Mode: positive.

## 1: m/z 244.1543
Mz: 71.050; h: 31; ann: C4H7O+ / Mz: 81.070; h: 44; ann: C6H9+ / Mz: 93.070; h: 21; ann: C7H9+ / Mz: 95.049; h: 76; ann: C6H7O+ / Mz: 95.086; h: 33; ann: C7H11+ / Mz: 97.065; h: 22; ann: C6H9O+ / Mz: 99.044; h: 44; ann: C5H7O2+ / Mz: 101.060; h: 40; ann: C5H9O2+ / Mz: 107.086; h: 39; ann: C8H11+ / Mz: 109.065; h: 38; ann: C7H9O+ / Mz: 111.081; h: 21; ann: C7H11O+ / Mz: 119.086; h: 24; ann: C9H11+ / Mz: 121.101; h: 26; ann: C9H13+ / Mz: 123.081; h: 100; ann: C8H11O+ / Mz: 125.096; h: 36; ann: C8H13O+ / Mz: 137.097; h: 22; ann: C9H13O+ / Mz: 139.075; h: 22; ann: C8H11O2+ / Mz: 143.107; h: 25; ann: C8H15O2+ / Mz: 149.096; h: 83; ann: C10H13O+ / Mz: 151.075; h: 33; ann: C9H11O2+ / Mz: 153.091; h: 36; ann: C9H13O2+ / Mz: 163.112; h: 28; ann: C11H15O+ / Mz: 167.107; h: 59; ann: C10H15O2+ / Mz: 174.149; h: 21; ann: C9H20NO2+ / Mz: 179.107; h: 24; ann: C11H15O2+ / Mz: 191.107; h: 22; ann: C12H15O2+ / Mz: 207.138; h: 73 / Mz: 209.117; h: 50; ann: C12H17O3+
Call: Ion formula C12H22NO4+; adduct and structure open. It comes off at 106 s.

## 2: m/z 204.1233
Mz: 55.018; h: 2 / Mz: 69.070; h: 1 / Mz: 79.054; h: 5; ann: C6H7+ / Mz: 81.070; h: 10; ann: C6H9+ / Mz: 84.045; h: 2 / Mz: 95.086; h: 13; ann: C7H11+ / Mz: 97.065; h: 3 / Mz: 105.070; h: 7; ann: C8H9+ / Mz: 107.086; h: 1 / Mz: 109.065; h: 1 / Mz: 116.071; h: 1 / Mz: 123.081; h: 88; ann: C8H11O+ / Mz: 124.084; h: 8 / Mz: 125.060; h: 2 / Mz: 126.055; h: 4 / Mz: 133.065; h: 3 / Mz: 133.101; h: 1 / Mz: 138.055; h: 5 / Mz: 139.982; h: 2 / Mz: 141.091; h: 22; ann: C8H13O2+ / Mz: 142.094; h: 2 / Mz: 144.066; h: 2 / Mz: 151.076; h: 85; ann: C9H11O2+ / Mz: 152.079; h: 9 / Mz: 169.086; h: 77; ann: C9H13O3+ / Mz: 170.089; h: 8 / Mz: 187.097; h: 100; ann: C9H15O4+ / Mz: 188.100; h: 11
Call: Ion formula C9H18NO4+; adduct and structure open. It comes off at 106 s.

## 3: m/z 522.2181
Mz: 69.034; h: 5; ann: C4H5O+ / Mz: 81.033; h: 5; ann: C5H5O+ / Mz: 85.029; h: 68; ann: C4H5O2+ / Mz: 97.028; h: 18; ann: C5H5O2+ / Mz: 99.044; h: 13; ann: C5H7O2+ / Mz: 103.039; h: 78; ann: C4H7O3+ / Mz: 109.028; h: 15; ann: C6H5O2+ / Mz: 127.039; h: 100; ann: C6H7O3+ / Mz: 128.043; h: 6 / Mz: 145.050; h: 61; ann: C6H9O4+ / Mz: 146.053; h: 4 / Mz: 163.060; h: 38; ann: C6H11O5+ / Mz: 181.086; h: 59; ann: C10H13O3+ / Mz: 182.089; h: 6 / Mz: 187.061; h: 8; ann: C8H11O5+ / Mz: 199.097; h: 34; ann: C10H15O4+ / Mz: 209.081; h: 11; ann: C11H13O4+ / Mz: 223.096; h: 12; ann: C12H15O4+ / Mz: 247.100; h: 7 / Mz: 261.112; h: 6; ann: C15H17O4+ / Mz: 265.107; h: 16; ann: C14H17O5+ / Mz: 266.110; h: 3 / Mz: 267.120; h: 8 / Mz: 271.080; h: 6; ann: C12H15O7+ / Mz: 279.120; h: 4 / Mz: 289.108; h: 17 / Mz: 307.119; h: 13 / Mz: 447.350; h: 5
Call: Likely formula C22H32O13 ([M+NH4]+, ion C22H36NO13+). It comes off at 108 s.

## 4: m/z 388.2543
Mz: 73.065; h: 1 / Mz: 87.044; h: 4; ann: C4H7O2+ / Mz: 89.060; h: 100; ann: C4H9O2+ (*CCOCCO) / Mz: 90.063; h: 4 / Mz: 95.086; h: 1 / Mz: 131.070; h: 2 / Mz: 133.086; h: 62; ann: C6H13O3+ (*CCOCCOCCO) / Mz: 134.089; h: 4 / Mz: 177.112; h: 18; ann: C8H17O4+ (*CCOCCOCCOCCO) / Mz: 178.116; h: 2 / Mz: 207.138; h: 1 / Mz: 221.139; h: 3 / Mz: 283.175; h: 2 / Mz: 327.201; h: 2 / Mz: 371.228; h: 21; ann: C16H35O9+ / Mz: 372.232; h: 4
Call: Best structure, with high confidence: Octaethylene glycol, OCCOCCOCCOCCOCCOCCOCCOCCO (C16H34O9, [M+NH4]+). Likely class: Organooxygen compounds. It comes off at 109 s.
Chance of each structure for C16H34O9 [M+NH4]+: 0.90 Octaethylene glycol, OCCOCCOCCOCCOCCOCCOCCOCCO; 0.10 other

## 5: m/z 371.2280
Mz: 73.029; h: 1 / Mz: 73.065; h: 1 / Mz: 87.044; h: 3 / Mz: 89.060; h: 100; ann: C4H9O2+ (*CCOCCO) / Mz: 90.063; h: 4 / Mz: 99.044; h: 11; ann: C5H7O2+ / Mz: 107.070; h: 2 / Mz: 117.055; h: 1 / Mz: 131.071; h: 1 / Mz: 133.086; h: 53; ann: C6H13O3+ (*CCOCCOCCO) / Mz: 134.089; h: 3 / Mz: 177.112; h: 12; ann: C8H17O4+ (*CCOCCOCCOCCO) / Mz: 178.115; h: 1 / Mz: 221.139; h: 1 / Mz: 283.175; h: 1 / Mz: 327.202; h: 1
Call: Best structure, with high confidence: Octaethylene glycol, OCCOCCOCCOCCOCCOCCOCCOCCO (C16H34O9, [M+H]+). Likely class: Organooxygen compounds. It comes off at 109 s.
Chance of each structure for C16H34O9 [M+H]+: 0.91 Octaethylene glycol, OCCOCCOCCOCCOCCOCCOCCOCCO; 0.09 other

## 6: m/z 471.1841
Mz: 83.010; h: 1 / Mz: 84.018; h: 1 / Mz: 95.010; h: 3; ann: C3H4NaO2+ / Mz: 96.018; h: 1 / Mz: 112.013; h: 2 / Mz: 113.021; h: 4; ann: C3H6NaO3+ / Mz: 126.029; h: 1 / Mz: 155.070; h: 1 / Mz: 157.047; h: 1; ann: C5H10NaO4+ / Mz: 185.042; h: 4; ann: C6H10NaO5+ / Mz: 189.052; h: 1 / Mz: 201.037; h: 2; ann: C6H10NaO6+ / Mz: 202.045; h: 1 / Mz: 203.053; h: 2; ann: C6H12NaO6+ / Mz: 219.063; h: 2; ann: C10H12NaO4+ / Mz: 234.086; h: 24; ann: C11H15NaO4+• / Mz: 235.091; h: 5 / Mz: 259.078; h: 7; ann: C9H16NaO7+ / Mz: 277.104; h: 3; ann: C13H18NaO5+ / Mz: 301.106; h: 1 / Mz: 309.130; h: 1; ann: C14H22NaO6+ / Mz: 323.116; h: 1 / Mz: 425.149; h: 1 / Mz: 440.165; h: 1 / Mz: 441.173; h: 4; ann: C19H30NaO10+ / Mz: 442.178; h: 1 / Mz: 471.184; h: 100; ann: C20H32NaO11+ precursor
Call: Likely formula C20H32O11 ([M+Na]+, ion C20H32NaO11+). Likely class: Benzene and substituted derivatives. It comes off at 110 s.
Chance of each structure for C20H32O11 [M+Na]+: 0.19 COc1cc(CCCO)cc(OC)c1OC(CO)COC1OC(CO)C(O)C(O)C1O (in silico); 0.13 COc1cc(OC(CO)COC2OC(CO)C(O)C(O)C2O)c(OC)cc1CCCO; 0.68 other

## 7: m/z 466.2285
Mz: 107.049; h: 9; ann: C7H7O+ / Mz: 135.080; h: 8; ann: C9H11O+ / Mz: 137.060; h: 7; ann: C8H9O2+ / Mz: 139.039; h: 7; ann: C7H7O3+ / Mz: 163.075; h: 40; ann: C10H11O2+ / Mz: 164.079; h: 4 / Mz: 167.070; h: 58; ann: C9H11O3+ / Mz: 168.073; h: 6 / Mz: 179.070; h: 1 / Mz: 181.087; h: 2 / Mz: 193.086; h: 4 / Mz: 195.102; h: 37; ann: C11H15O3+ / Mz: 196.105; h: 5 / Mz: 209.078; h: 2 / Mz: 211.096; h: 9; ann: C11H15O4+ / Mz: 213.112; h: 100; ann: C11H17O4+ / Mz: 214.115; h: 12 / Mz: 267.156; h: 2 / Mz: 279.120; h: 1 / Mz: 281.136; h: 6 / Mz: 287.148; h: 47; ann: C14H23O6+ / Mz: 288.152; h: 8 / Mz: 447.348; h: 1
Call: Likely formula C20H32O11 ([M+NH4]+, ion C20H36NO11+). It comes off at 110 s.
Chance of each structure for C20H32O11 [M+NH4]+: 0.14 COc1cc(CCCO)cc(OC)c1OC(CO)COC1OC(CO)C(O)C(O)C1O (in silico); 0.06 COc1cc(OC(CO)COC2OC(CO)C(O)C(O)C2O)c(OC)cc1CCCO; 0.80 other

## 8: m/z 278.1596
Mz: 79.054; h: 4; ann: C6H7+ / Mz: 81.070; h: 11; ann: C6H9+ / Mz: 95.050; h: 3 / Mz: 95.086; h: 11; ann: C7H11+ / Mz: 99.044; h: 9; ann: C5H7O2+ / Mz: 105.070; h: 6; ann: C8H9+ / Mz: 107.086; h: 4 / Mz: 109.101; h: 5; ann: C8H13+ / Mz: 123.080; h: 62; ann: C8H11O+ / Mz: 124.084; h: 6 / Mz: 125.096; h: 7; ann: C8H13O+ / Mz: 127.076; h: 3 / Mz: 127.112; h: 4 / Mz: 139.075; h: 4 / Mz: 141.091; h: 20; ann: C8H13O2+ / Mz: 143.107; h: 4 / Mz: 149.023; h: 6; ann: C8H5O3+ / Mz: 151.075; h: 34; ann: C9H11O2+ / Mz: 152.079; h: 3 / Mz: 169.086; h: 18; ann: C9H13O3+ / Mz: 187.097; h: 27; ann: C9H15O4+ / Mz: 188.100; h: 3 / Mz: 207.138; h: 7 / Mz: 225.114; h: 4 / Mz: 225.149; h: 11 / Mz: 243.123; h: 100; ann: C12H19O5+ / Mz: 243.158; h: 7 / Mz: 244.126; h: 15
Call: Likely formula C12H20O6 ([M+NH4]+, ion C12H24NO6+). It comes off at 111 s.

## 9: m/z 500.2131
Mz: 99.044; h: 4 / Mz: 103.039; h: 4 / Mz: 109.028; h: 4 / Mz: 127.039; h: 22; ann: C6H7O3+ / Mz: 167.070; h: 13; ann: C9H11O3+ / Mz: 181.050; h: 11; ann: C9H9O4+ / Mz: 181.086; h: 4; ann: C10H13O3+ / Mz: 193.086; h: 4 / Mz: 204.078; h: 7 / Mz: 205.086; h: 10; ann: C12H13O3+ / Mz: 209.095; h: 6; ann: C15H13O+ / Mz: 211.112; h: 8; ann: C15H15O+ / Mz: 227.107; h: 4 / Mz: 237.091; h: 4 / Mz: 239.107; h: 42; ann: C16H15O2+ / Mz: 240.110; h: 7 / Mz: 255.102; h: 16; ann: C16H15O3+ / Mz: 283.096; h: 76 / Mz: 283.149; h: 6 / Mz: 284.100; h: 16 / Mz: 303.123; h: 20; ann: C17H19O5+ / Mz: 315.122; h: 94 / Mz: 316.126; h: 21 / Mz: 333.133; h: 53; ann: C18H21O6+ / Mz: 334.137; h: 12 / Mz: 351.144; h: 100; ann: C18H23O7+ / Mz: 352.147; h: 26 / Mz: 453.198; h: 9
Call: Likely formula C23H30O11 ([M+NH4]+, ion C23H34NO11+). It comes off at 113 s.

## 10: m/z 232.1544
Mz: 55.055; h: 17; ann: C4H7+ / Mz: 57.034; h: 13; ann: C3H5O+ / Mz: 69.070; h: 13; ann: C5H9+ / Mz: 81.070; h: 12; ann: C6H9+ / Mz: 83.086; h: 83; ann: C6H11+ / Mz: 93.070; h: 15; ann: C7H9+ / Mz: 95.086; h: 100; ann: C7H11+ / Mz: 107.086; h: 20; ann: C8H11+ / Mz: 109.101; h: 11; ann: C8H13+ / Mz: 111.081; h: 51; ann: C7H11O+ / Mz: 119.086; h: 16; ann: C9H11+ / Mz: 123.080; h: 18; ann: C8H11O+ / Mz: 133.101; h: 19; ann: C10H13+ / Mz: 137.096; h: 22; ann: C9H13O+ / Mz: 151.112; h: 50; ann: C10H15O+ / Mz: 155.107; h: 18; ann: C9H15O2+ / Mz: 157.086; h: 22; ann: C8H13O3+ / Mz: 161.096; h: 16; ann: C11H13O+ / Mz: 170.117; h: 25; ann: C9H16NO2+ / Mz: 175.097; h: 56; ann: C8H15O4+ / Mz: 179.071; h: 20 / Mz: 179.107; h: 86; ann: C11H15O2+ / Mz: 196.133; h: 53; ann: C11H18NO2+ / Mz: 197.118; h: 98; ann: C11H17O3+ / Mz: 198.121; h: 12 / Mz: 213.112; h: 23 / Mz: 214.144; h: 77; ann: C11H20NO3+ / Mz: 215.128; h: 50; ann: C11H19O4+
Call: Ion formula C11H22NO4+; adduct and structure open. It comes off at 114 s.

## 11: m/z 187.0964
Mz: 55.055; h: 6; ann: C4H7+ / Mz: 67.055; h: 7; ann: C5H7+ / Mz: 79.054; h: 15; ann: C6H7+ / Mz: 81.070; h: 26; ann: C6H9+ / Mz: 83.086; h: 9; ann: C6H11+ / Mz: 84.960; h: 8 / Mz: 93.070; h: 13; ann: C7H9+ / Mz: 95.086; h: 33; ann: C7H11+ / Mz: 97.101; h: 15; ann: C7H13+ / Mz: 105.070; h: 10; ann: C8H9+ / Mz: 107.086; h: 31; ann: C8H11+ / Mz: 111.081; h: 19; ann: C7H11O+ / Mz: 119.975; h: 7 / Mz: 123.081; h: 100; ann: C8H11O+ / Mz: 124.084; h: 10 / Mz: 124.112; h: 6 / Mz: 125.096; h: 40; ann: C8H13O+ / Mz: 126.055; h: 9 / Mz: 135.080; h: 26 / Mz: 141.091; h: 17; ann: C8H13O2+ / Mz: 142.123; h: 12 / Mz: 151.076; h: 24; ann: C9H11O2+ / Mz: 152.107; h: 8 / Mz: 153.091; h: 43 / Mz: 169.086; h: 13; ann: C9H13O3+ / Mz: 170.118; h: 68 / Mz: 171.102; h: 11 / Mz: 187.097; h: 10; ann: C9H15O4+ precursor
Call: Ion formula C9H15O4+; adduct and structure open. Possibly an in-source product of scan 8. It comes off at 114 s.

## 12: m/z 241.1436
Mz: 71.050; h: 16; ann: C4H7O+ / Mz: 95.049; h: 12; ann: C6H7O+ / Mz: 95.086; h: 10; ann: C7H11+ / Mz: 97.065; h: 17; ann: C6H9O+ / Mz: 99.044; h: 100; ann: C5H7O2+ / Mz: 107.086; h: 12; ann: C8H11+ / Mz: 109.065; h: 14; ann: C7H9O+ / Mz: 111.081; h: 12; ann: C7H11O+ / Mz: 121.101; h: 8; ann: C9H13+ / Mz: 123.081; h: 24; ann: C8H11O+ / Mz: 125.060; h: 7; ann: C7H9O2+ / Mz: 125.096; h: 9; ann: C8H13O+ / Mz: 127.076; h: 8; ann: C7H11O2+ / Mz: 135.081; h: 14; ann: C9H11O+ / Mz: 137.096; h: 15; ann: C9H13O+ / Mz: 141.091; h: 29; ann: C8H13O2+ / Mz: 145.101; h: 9; ann: C11H13+ / Mz: 161.096; h: 8; ann: C11H13O+ / Mz: 163.112; h: 22; ann: C11H15O+ / Mz: 165.091; h: 12; ann: C10H13O2+ / Mz: 177.127; h: 8; ann: C12H17O+ / Mz: 181.122; h: 10; ann: C11H17O2+ / Mz: 205.123; h: 23; ann: C13H17O2+ / Mz: 207.065; h: 13 / Mz: 207.102; h: 10; ann: C12H15O3+ / Mz: 223.133; h: 36; ann: C13H19O3+ / Mz: 225.076; h: 9 / Mz: 241.143; h: 22; ann: C13H21O4+ precursor
Call: Ion formula C13H21O4+; adduct and structure open. It comes off at 115 s.

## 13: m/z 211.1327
Mz: 55.055; h: 13; ann: C4H7+ / Mz: 71.050; h: 13; ann: C4H7O+ / Mz: 81.070; h: 12; ann: C6H9+ / Mz: 83.086; h: 45; ann: C6H11+ / Mz: 93.070; h: 21; ann: C7H9+ / Mz: 95.049; h: 13; ann: C6H7O+ / Mz: 95.086; h: 14; ann: C7H11+ / Mz: 99.044; h: 59; ann: C5H7O2+ / Mz: 105.034; h: 54; ann: C7H5O+ / Mz: 107.086; h: 15; ann: C8H11+ / Mz: 109.065; h: 25; ann: C7H9O+ / Mz: 109.101; h: 14; ann: C8H13+ / Mz: 119.086; h: 13; ann: C9H11+ / Mz: 123.080; h: 15; ann: C8H11O+ / Mz: 125.096; h: 11; ann: C8H13O+ / Mz: 129.055; h: 12; ann: C6H9O3+ / Mz: 133.101; h: 31; ann: C10H13+ / Mz: 135.080; h: 20; ann: C9H11O+ / Mz: 149.060; h: 100; ann: C9H9O2+ / Mz: 150.063; h: 13 / Mz: 151.112; h: 18; ann: C10H15O+ / Mz: 153.091; h: 73; ann: C9H13O2+ / Mz: 165.091; h: 13; ann: C10H13O2+ / Mz: 167.071; h: 13; ann: C9H11O3+ / Mz: 175.112; h: 14; ann: C12H15O+ / Mz: 193.086; h: 14 / Mz: 193.123; h: 26; ann: C12H17O2+ / Mz: 211.130; h: 23
Call: Ion formula C12H19O3+; adduct and structure open. It comes off at 116 s.

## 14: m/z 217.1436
Mz: 55.055; h: 58; ann: C4H7+ / Mz: 57.034; h: 23; ann: C3H5O+ / Mz: 67.055; h: 20; ann: C5H7+ / Mz: 69.070; h: 23; ann: C5H9+ / Mz: 79.054; h: 33; ann: C6H7+ / Mz: 81.070; h: 30; ann: C6H9+ / Mz: 83.049; h: 14; ann: C5H7O+ / Mz: 83.086; h: 26; ann: C6H11+ / Mz: 93.070; h: 19; ann: C7H9+ / Mz: 95.086; h: 21; ann: C7H11+ / Mz: 97.101; h: 92; ann: C7H13+ / Mz: 99.044; h: 19; ann: C5H7O2+ / Mz: 107.086; h: 48; ann: C8H11+ / Mz: 121.101; h: 29; ann: C9H13+ / Mz: 125.096; h: 70; ann: C8H13O+ / Mz: 135.117; h: 14; ann: C10H15+ / Mz: 137.096; h: 15; ann: C9H13O+ / Mz: 149.012; h: 15 / Mz: 153.091; h: 68; ann: C9H13O2+ / Mz: 155.071; h: 21; ann: C8H11O3+ / Mz: 163.112; h: 18; ann: C11H15O+ / Mz: 165.092; h: 24; ann: C10H13O2+ / Mz: 173.082; h: 15; ann: C8H13O4+ / Mz: 181.086; h: 19 / Mz: 181.123; h: 17; ann: C11H17O2+ / Mz: 183.102; h: 80; ann: C10H15O3+ / Mz: 199.096; h: 23 / Mz: 217.144; h: 100; ann: C11H21O4+ precursor
Call: Ion formula C11H21O4+; adduct and structure open. It comes off at 117 s.

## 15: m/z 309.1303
Mz: 81.070; h: 3; ann: C6H9+ / Mz: 85.065; h: 3; ann: C5H9O+ / Mz: 87.044; h: 5; ann: C4H7O2+ / Mz: 95.049; h: 3; ann: C6H7O+ / Mz: 95.085; h: 3; ann: C7H11+ / Mz: 98.975; h: 3 / Mz: 99.044; h: 5; ann: C5H7O2+ / Mz: 107.086; h: 3; ann: C8H11+ / Mz: 109.065; h: 4; ann: C7H9O+ / Mz: 119.085; h: 4; ann: C9H11+ / Mz: 123.080; h: 3; ann: C8H11O+ / Mz: 125.096; h: 3; ann: C8H13O+ / Mz: 137.096; h: 4; ann: C9H13O+ / Mz: 165.091; h: 4; ann: C10H13O2+ / Mz: 204.138; h: 7 / Mz: 222.149; h: 7 / Mz: 238.141; h: 2 / Mz: 247.130; h: 13; ann: C13H20NaO3+ / Mz: 248.133; h: 2 / Mz: 249.112; h: 3; ann: C14H17O4+ / Mz: 251.125; h: 4; ann: C12H20NaO4+ / Mz: 257.138; h: 3; ann: C13H21O5+ / Mz: 265.140; h: 2; ann: C13H22NaO4+ / Mz: 267.157; h: 5 / Mz: 275.149; h: 5 / Mz: 291.120; h: 4; ann: C14H20NaO5+ / Mz: 291.157; h: 3 / Mz: 309.130; h: 100; ann: C14H22NaO6+ precursor
Call: Likely formula C14H22O6 ([M+Na]+, ion C14H22NaO6+). It comes off at 117 s.

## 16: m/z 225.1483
Mz: 71.050; h: 27; ann: C4H7O+ / Mz: 95.049; h: 25; ann: C6H7O+ / Mz: 97.065; h: 33; ann: C6H9O+ / Mz: 99.044; h: 67; ann: C5H7O2+ / Mz: 105.070; h: 23; ann: C8H9+ / Mz: 107.086; h: 34; ann: C8H11+ / Mz: 109.065; h: 31; ann: C7H9O+ / Mz: 109.101; h: 23; ann: C8H13+ / Mz: 119.086; h: 59; ann: C9H11+ / Mz: 121.065; h: 33; ann: C8H9O+ / Mz: 121.101; h: 46; ann: C9H13+ / Mz: 123.081; h: 75; ann: C8H11O+ / Mz: 125.096; h: 38; ann: C8H13O+ / Mz: 137.096; h: 28; ann: C9H13O+ / Mz: 139.075; h: 34; ann: C8H11O2+ / Mz: 143.107; h: 26; ann: C8H15O2+ / Mz: 147.081; h: 27; ann: C10H11O+ / Mz: 149.096; h: 54; ann: C10H13O+ / Mz: 161.096; h: 45; ann: C11H13O+ / Mz: 161.133; h: 32; ann: C12H17+ / Mz: 164.070; h: 26 / Mz: 165.128; h: 28; ann: C11H17O+ / Mz: 178.086; h: 26 / Mz: 179.107; h: 31; ann: C11H15O2+ / Mz: 189.128; h: 24; ann: C13H17O+ / Mz: 207.102; h: 34 / Mz: 207.138; h: 100; ann: C13H19O2+ / Mz: 225.147; h: 28; ann: C13H21O3+ precursor
Call: Ion formula C13H21O3+; adduct and structure open. It comes off at 118 s.

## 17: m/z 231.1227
Mz: 55.055; h: 18; ann: C4H7+ / Mz: 57.034; h: 12; ann: C3H5O+ / Mz: 67.055; h: 5; ann: C5H7+ / Mz: 69.070; h: 13; ann: C5H9+ / Mz: 83.086; h: 100; ann: C6H11+ / Mz: 84.089; h: 7 / Mz: 93.070; h: 8; ann: C7H9+ / Mz: 95.086; h: 6; ann: C7H11+ / Mz: 99.044; h: 31; ann: C5H7O2+ / Mz: 107.086; h: 5; ann: C8H11+ / Mz: 111.081; h: 56; ann: C7H11O+ / Mz: 112.084; h: 4 / Mz: 116.071; h: 4 / Mz: 117.055; h: 8; ann: C5H9O3+ / Mz: 121.065; h: 5; ann: C8H9O+ / Mz: 121.101; h: 14; ann: C9H13+ / Mz: 129.091; h: 11; ann: C7H13O2+ / Mz: 139.075; h: 10; ann: C8H11O2+ / Mz: 149.096; h: 10; ann: C10H13O+ / Mz: 153.091; h: 6; ann: C9H13O2+ / Mz: 157.086; h: 32; ann: C8H13O3+ / Mz: 167.107; h: 11; ann: C10H15O2+ / Mz: 175.097; h: 82; ann: C8H15O4+ / Mz: 176.100; h: 8 / Mz: 195.102; h: 7; ann: C11H15O3+ / Mz: 213.112; h: 50; ann: C11H17O4+ / Mz: 214.116; h: 6 / Mz: 231.123; h: 58; ann: C11H19O5+ precursor
Call: Likely formula C11H18O5 ([M+H]+, ion C11H19O5+). It comes off at 119 s.
Chance of each structure for C11H18O5 [M+H]+: 0.28 8-(oxiran-2-ylmethoxy)-8-oxooctanoic acid, O=C(O)CCCCCCC(=O)OCC1CO1; 0.72 other

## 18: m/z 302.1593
Mz: 93.070; h: 8; ann: C7H9+ / Mz: 95.049; h: 6; ann: C6H7O+ / Mz: 97.065; h: 9; ann: C6H9O+ / Mz: 99.044; h: 20; ann: C5H7O2+ / Mz: 101.060; h: 8; ann: C5H9O2+ / Mz: 107.085; h: 6; ann: C8H11+ / Mz: 109.065; h: 7; ann: C7H9O+ / Mz: 123.081; h: 8; ann: C8H11O+ / Mz: 125.060; h: 26; ann: C7H9O2+ / Mz: 127.075; h: 6; ann: C7H11O2+ / Mz: 137.060; h: 8; ann: C8H9O2+ / Mz: 139.075; h: 8; ann: C8H11O2+ / Mz: 149.096; h: 5; ann: C10H13O+ / Mz: 163.112; h: 6; ann: C11H15O+ / Mz: 179.107; h: 7; ann: C11H15O2+ / Mz: 203.107; h: 8; ann: C13H15O2+ / Mz: 207.101; h: 6; ann: C12H15O3+ / Mz: 221.118; h: 13; ann: C13H17O3+ / Mz: 231.102; h: 13; ann: C14H15O3+ / Mz: 231.138; h: 6 / Mz: 239.128; h: 9; ann: C13H19O4+ / Mz: 249.112; h: 33; ann: C14H17O4+ / Mz: 249.148; h: 9 / Mz: 250.116; h: 7 / Mz: 267.123; h: 100; ann: C14H19O5+ / Mz: 267.157; h: 6 / Mz: 268.126; h: 16 / Mz: 285.133; h: 15; ann: C14H21O6+
Call: Likely formula C14H20O6 ([M+NH4]+, ion C14H24NO6+). It comes off at 119 s.

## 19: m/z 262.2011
Mz: 71.049; h: 15; ann: C4H7O+ / Mz: 85.065; h: 12; ann: C5H9O+ / Mz: 93.070; h: 5; ann: C7H9+ / Mz: 95.086; h: 4; ann: C7H11+ / Mz: 99.044; h: 11; ann: C5H7O2+ / Mz: 99.081; h: 5; ann: C6H11O+ / Mz: 107.086; h: 7; ann: C8H11+ / Mz: 109.065; h: 4; ann: C7H9O+ / Mz: 109.101; h: 18; ann: C8H13+ / Mz: 119.086; h: 8; ann: C9H11+ / Mz: 121.101; h: 6; ann: C9H13+ / Mz: 123.081; h: 41; ann: C8H11O+ / Mz: 127.075; h: 13; ann: C7H11O2+ / Mz: 127.112; h: 28; ann: C8H15O+ / Mz: 133.101; h: 19; ann: C10H13+ / Mz: 135.081; h: 6; ann: C9H11O+ / Mz: 141.091; h: 4; ann: C8H13O2+ / Mz: 149.096; h: 4; ann: C10H13O+ / Mz: 149.132; h: 4; ann: C11H17+ / Mz: 151.112; h: 27; ann: C10H15O+ / Mz: 153.091; h: 6 / Mz: 173.133; h: 14; ann: C13H17+ / Mz: 191.143; h: 22; ann: C13H19O+ / Mz: 209.154; h: 100; ann: C13H21O2+ / Mz: 210.157; h: 17 / Mz: 227.130; h: 6 / Mz: 227.165; h: 23; ann: C13H23O3+ / Mz: 228.168; h: 4
Call: Likely formula C13H24O4 ([M+NH4]+, ion C13H28NO4+). It comes off at 120 s.
Chance of each structure for C13H24O4 [M+NH4]+: 0.11 CC(=O)CCC(O)C1(C)CCC(C(C)(C)O)O1; 0.89 other

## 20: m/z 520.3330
Mz: 73.065; h: 1; ann: C4H9O+ / Mz: 87.044; h: 8; ann: C4H7O2+ / Mz: 89.060; h: 100; ann: C4H9O2+ (*CCOCCO) / Mz: 90.063; h: 4 / Mz: 117.091; h: 1 / Mz: 131.070; h: 3; ann: C6H11O3+ / Mz: 133.086; h: 61; ann: C6H13O3+ (*CCOCCOCCO) / Mz: 134.089; h: 4 / Mz: 175.097; h: 2; ann: C8H15O4+ / Mz: 177.112; h: 16; ann: C8H17O4+ (*CCOCCOCCOCCO) / Mz: 178.116; h: 1 / Mz: 221.139; h: 3; ann: C10H21O5+ (*CCOCCOCCOCCOCCO) / Mz: 283.175; h: 1 / Mz: 447.348; h: 1 / Mz: 503.307; h: 5; ann: C22H47O12+ / Mz: 504.309; h: 1
Call: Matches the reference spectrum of undecaethylene glycol. Formula C22H46O12, ion [M+NH4]+, structure C(COCCOCCOCCOCCOCCO)OCCOCCOCCOCCOCCO. Belongs to Organooxygen compounds. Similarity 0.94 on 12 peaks. It comes off at 120 s.

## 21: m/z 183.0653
Mz: 56.965; h: 2 / Mz: 67.055; h: 3 / Mz: 72.937; h: 2 / Mz: 81.070; h: 2 / Mz: 95.049; h: 65; ann: C6H7O+ / Mz: 95.086; h: 3 / Mz: 96.053; h: 4 / Mz: 97.065; h: 2 / Mz: 99.044; h: 2 / Mz: 105.045; h: 2 / Mz: 113.964; h: 15 / Mz: 119.086; h: 3 / Mz: 123.044; h: 100; ann: C7H7O2+ / Mz: 123.080; h: 4 / Mz: 124.048; h: 8 / Mz: 125.060; h: 3 / Mz: 131.974; h: 5 / Mz: 137.096; h: 3 / Mz: 140.047; h: 23; ann: C7H8O3+• / Mz: 141.049; h: 2 / Mz: 141.959; h: 3 / Mz: 147.081; h: 2 / Mz: 155.070; h: 37; ann: C8H11O3+ / Mz: 156.074; h: 4 / Mz: 159.969; h: 3 / Mz: 161.012; h: 2 / Mz: 165.091; h: 4 / Mz: 183.065; h: 11; ann: C9H11O4+ precursor
Call: Likely formula C9H10O4 ([M+H]+, ion C9H11O4+). It comes off at 122 s.
Chance of each structure for C9H10O4 [M+H]+: 0.29 Syringaldehyde, COc1cc(C=O)cc(OC)c1O; 0.03 5-hydroxy-2,4-dimethoxybenzaldehyde, COc1cc(OC)c(C=O)cc1O; 0.03 4-hydroxy-2,5-dimethoxybenzaldehyde, COc1cc(C=O)c(OC)cc1O; 0.65 other

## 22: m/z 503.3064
Mz: 73.029; h: 2 / Mz: 73.065; h: 1 / Mz: 87.044; h: 10; ann: C4H7O2+ / Mz: 89.060; h: 100; ann: C4H9O2+ (*CCOCCO) / Mz: 90.063; h: 4 / Mz: 99.044; h: 14 / Mz: 103.039; h: 1 / Mz: 107.070; h: 2; ann: C4H11O3+ (*OCCOCCO) / Mz: 117.055; h: 2 / Mz: 131.070; h: 3; ann: C6H11O3+ / Mz: 133.086; h: 54; ann: C6H13O3+ (*CCOCCOCCO) / Mz: 134.089; h: 4 / Mz: 175.097; h: 1; ann: C8H15O4+ / Mz: 177.112; h: 11; ann: C8H17O4+ (*CCOCCOCCOCCO) / Mz: 221.139; h: 1; ann: C10H21O5+ (*CCOCCOCCOCCOCCO) / Mz: 447.349; h: 3 / Mz: 448.350; h: 1
Call: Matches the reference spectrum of undecaethylene glycol. Formula C22H46O12, ion [M+H]+, structure OCCOCCOCCOCCOCCOCCOCCOCCOCCOCCOCCO. A positional isomer or stereoisomer could give the same spectrum. Class: Organic oxygen compounds / Organooxygen compounds. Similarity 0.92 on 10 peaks. It comes off at 122 s.

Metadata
Organism: Homo sapiens
MS platform: Q Exactive
Study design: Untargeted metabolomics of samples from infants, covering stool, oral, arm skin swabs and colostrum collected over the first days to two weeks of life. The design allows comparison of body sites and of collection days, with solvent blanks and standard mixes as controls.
Time: day 6
Extract: ethanol-water (9:1)
Material: oral cavity swab
Method: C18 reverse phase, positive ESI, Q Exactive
